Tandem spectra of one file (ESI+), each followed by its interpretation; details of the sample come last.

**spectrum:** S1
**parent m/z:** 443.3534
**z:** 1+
83.0858; 9999 = C6H11+
407.3317; 6264 = C29H43O+
425.3421; 5873 = C29H45O2+
95.0857; 4087 = C7H11+
443.3477; 3498 = precursor
109.1015; 2810 = C8H13+
81.0702; 2568 = C6H9+
93.0701; 2329 = C7H9+
177.1276; 2106
105.0700; 1979 = C8H9+
107.0856; 1970 = C8H11+
119.0857; 1806 = C9H11+
97.1013; 1743 = C7H13+
121.1014; 1693 = C9H13+
133.1014; 1605
131.0857; 1527 = C10H11+
135.1171; 1350 = C10H15+
317.2843; 1258
269.1907; 1186 = C19H25O+
145.1014; 1138 = C11H13+
123.1169; 1135 = C9H15+
159.1176; 1117 = C12H15+
179.1071; 1046
147.1167; 993 = C11H15+
117.0910; 962
149.1331; 953 = C11H17+
149.0964; 922 = C10H13O+
157.1013; 876 = C12H13+
Result: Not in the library, but it fragments like Ergosterol peroxide (CC(C)C(C)C=CC(C)C1CCC2C1(C)CCC1C23C=CC2(CC(O)CCC12C)OO3) offset by +14.0157 = +CH2. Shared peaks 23, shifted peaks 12. Formula C29H46O3, [M+H]+. Treat the relationship as a lead only. Retention time: 702 s.

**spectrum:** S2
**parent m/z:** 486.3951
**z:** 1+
109.1014; 9999 = C8H13+
107.0857; 9706 = C8H11+
121.1014; 8422 = C9H13+
93.0701; 7817 = C7H9+
95.0857; 7216 = C7H11+
119.0857; 7089 = C9H11+
147.1171; 6938 = C11H15+
81.0702; 6899 = C6H9+
133.1014; 6401
105.0701; 6000 = C8H9+
159.1171; 5444 = C12H15+
145.1014; 5375 = C11H13+
149.0963; 5175 = C10H13O+
135.1171; 4228 = C10H15+
83.0494; 3601 = C5H7O+
173.1328; 3508 = C13H17+
157.1015; 3481 = C12H13+
131.0858; 3330 = C10H11+
201.1641; 3330 = C15H21+
125.0965; 3159 = C8H13O+
161.1329; 3130 = C12H17+
199.1484; 2966 = C15H19+
171.1172; 2949 = C13H15+
185.1327; 2866 = C14H17+
123.1170; 2741 = C9H15+
187.1487; 2678 = C14H19+
175.1486; 2479 = C13H19+
143.0859; 2220 = C11H11+
Result: Ion formula C31H52NO3+; adduct and structure open. Likely class: Prenol lipids. Retention time: 703 s.

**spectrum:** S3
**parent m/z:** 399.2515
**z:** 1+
199.0733; 9999 = C6H16O5P+
299.1623; 4065 = C12H28O6P+
101.0963; 4018 = C6H13O+
83.0858; 3049 = C6H11+
98.9843; 1643 = H4O4P+
143.0108; 1352 = C2H8O5P+
81.0702; 687
95.0858; 671
125.0001; 642 = C2H6O4P+
109.1015; 475
107.0855; 468
381.3185; 456
119.0856; 443
147.1170; 372
93.0700; 372
135.1169; 349
142.1225; 348
243.0999; 343 = C8H20O6P+
121.1012; 332
133.1012; 325
105.0700; 278
146.9336; 265
123.1169; 260
117.0547; 260
145.1014; 249
225.0890; 223 = C8H18O5P+
149.1324; 222
157.1014; 209
Result: C18H39O7P, [M+H]+: Tri(butoxyethyl)phosphate or an isomer (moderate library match). CCCCOCCOP(=O)(OCCOCCCC)OCCOCCCC. Belongs to Organic acids and derivatives / Organic phosphoric acids and derivatives. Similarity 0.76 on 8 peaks. Retention time: 703 s.

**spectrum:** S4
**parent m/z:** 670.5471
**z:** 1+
117.0912; 9999 = C6H13O2+
113.1327; 3259 = C8H17+
171.1746; 2304 = C11H23O+
97.1014; 2115 = C7H13+
101.0962; 1916 = C6H13O+
175.1335; 1806 = C9H19O3+
229.2167; 1793 = C14H29O2+
83.0858; 1391 = C6H11+
115.0756; 1160 = C6H11O2+
99.0806; 1152 = C6H11O+
111.1171; 1058 = C8H15+
233.1741; 995
107.0856; 912 = C8H11+
81.0702; 854 = C6H9+
95.0856; 724 = C7H11+
89.0598; 669
167.1069; 665 = C10H15O2+
287.2584; 653 = C17H35O3+
109.1012; 643 = C8H13+
121.1015; 640 = C9H13+
145.1010; 605 = C11H13+
93.0702; 590 = C7H9+
125.0963; 580 = C8H13O+
119.0857; 561 = C9H11+
147.1173; 506 = C11H15+
265.1802; 498 = C16H25O3+
149.0966; 481 = C10H13O+
85.1014; 454 = C6H13+
Result: Likely formula C35H72O10 ([M+NH4]+, ion C35H76NO10+). Likely class: Organooxygen compounds. Retention time: 705 s.
Possible structures for C35H72O10 [M+NH4]+ (probability): CCCCCCCCOCC(C)OCC(C)OCC(C)OCC(C)OCC(C)OCC(C)OCC(C)OCC(C)OCC(C)O (in silico) 0.14 | none of these 0.86

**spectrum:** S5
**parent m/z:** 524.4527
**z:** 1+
85.1014; 9999 = C6H13+
117.0912; 5048 = C6H13O2+
141.1640; 1689 = C10H21+
99.1170; 1516 = C7H15+
257.2480; 1225 = C16H33O2+
89.0599; 1005
83.0858; 946 = C6H11+
175.1333; 879 = C9H19O3+
199.2056; 839 = C13H27O+
97.1014; 771 = C7H13+
101.0964; 630 = C6H13O+
133.0862; 607
109.1013; 598 = C8H13+
233.1751; 581 = C12H25O4+
95.0857; 580 = C7H11+
107.0857; 561 = C8H11+
507.4261; 532 = C28H59O7+
111.1170; 500 = C8H15+
121.1014; 496 = C9H13+
145.1226; 466 = C8H17O2+
99.0806; 429 = C6H11O+
81.0701; 423 = C6H9+
93.0702; 395
119.0859; 365
115.0757; 331
129.1276; 328
147.1171; 325
145.1015; 306
Result: Likely formula C28H58O7 ([M+NH4]+, ion C28H62NO7+). Likely class: Organooxygen compounds. Retention time: 705 s.
Possible structures for C28H58O7 [M+NH4]+ (probability): CCCCCCCCCCOCC(C)OCC(C)OCC(C)OCC(C)OCC(C)OCC(C)O (in silico) 0.22 | none of these 0.78

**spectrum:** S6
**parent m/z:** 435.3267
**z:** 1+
107.0857; 9999 = C8H11+
109.1014; 9247 = C8H13+
435.3255; 8695 = precursor
95.0857; 8446 = C7H11+
81.0702; 8398 = C6H9+
149.0964; 8246 = C10H13O+
119.0857; 8012 = C9H11+
93.0701; 7880 = C7H9+
147.1170; 7865 = C11H15+
105.0701; 7641 = C8H9+
121.1013; 7035 = C9H13+
159.1172; 6088 = C12H15+
145.1013; 5869 = C11H13+
133.1013; 5190
83.0495; 4938 = C5H7O+
157.1015; 4763 = C12H13+
173.1329; 4687 = C13H17+
135.1171; 4206 = C10H15+
131.0858; 3698 = C10H11+
171.1170; 3147 = C13H15+
161.1326; 3117 = C12H17+
143.0857; 3105 = C11H11+
123.1169; 3093 = C9H15+
175.1485; 3073 = C13H19+
417.3164; 3012 = C30H41O+
199.1482; 2983 = C15H19+
213.1640; 2981 = C16H21+
149.1326; 2937 = C11H17+
Result: Ion formula C30H43O2+; adduct and structure open. Likely class: Prenol lipids. Retention time: 706 s.

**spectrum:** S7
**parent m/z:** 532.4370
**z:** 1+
99.0806; 9999 = C6H11O+
133.1014; 1468
107.0857; 1380 = C8H11+
85.0650; 1156 = C5H9O+
93.0700; 986 = C7H9+
109.1014; 945 = C8H13+
165.1277; 933 = C11H17O+
105.0701; 920 = C8H9+
119.0857; 814 = C9H11+
145.1015; 799 = C11H13+
81.0701; 771 = C6H9+
147.1170; 755 = C11H15+
159.1170; 741 = C12H15+
135.1169; 698 = C10H15+
95.0856; 640 = C7H11+
121.1013; 607 = C9H13+
83.0494; 597 = C5H7O+
109.0649; 479 = C7H9O+
89.0599; 477
201.1638; 434 = C15H21+
149.0964; 432 = C10H13O+
157.1013; 419 = C12H13+
173.1325; 404 = C13H17+
131.0858; 381
171.1171; 376
199.1482; 354
161.1328; 331
91.0544; 320
Result: Tentative composition C33H58NO4+. Retention time: 707 s.

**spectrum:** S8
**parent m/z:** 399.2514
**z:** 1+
199.0732; 9999 = C6H16O5P+
101.0963; 3706 = C6H13O+
299.1624; 3540 = C12H28O6P+
83.0858; 2578 = C6H11+
191.1068; 1959
98.9843; 1671 = H4O4P+
143.0107; 1578 = C2H8O5P+
173.0965; 1542
381.3161; 1160
175.1122; 745
399.2568; 705
95.0855; 519
125.0001; 463 = C2H6O4P+
81.0700; 347
109.1012; 332
243.0997; 316 = C8H20O6P+
107.0857; 304
159.1172; 286
145.1016; 273
121.1013; 245
135.1168; 243
119.0857; 236
133.1011; 226
142.1229; 225
147.1172; 225
201.1270; 225
213.1279; 211
93.0700; 206
Result: [M+H]+ of C18H39O7P. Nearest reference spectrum Tri(butoxyethyl)phosphate, CCCCOCCOP(=O)(OCCOCCCC)OCCOCCCC; the fit is partial, so an isomer is as likely. Belongs to Organic acids and derivatives > Organic phosphoric acids and derivatives. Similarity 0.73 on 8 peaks. Retention time: 709 s.

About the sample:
Source given for the study: environmental samples
Instrument: Q Exactive
Preparation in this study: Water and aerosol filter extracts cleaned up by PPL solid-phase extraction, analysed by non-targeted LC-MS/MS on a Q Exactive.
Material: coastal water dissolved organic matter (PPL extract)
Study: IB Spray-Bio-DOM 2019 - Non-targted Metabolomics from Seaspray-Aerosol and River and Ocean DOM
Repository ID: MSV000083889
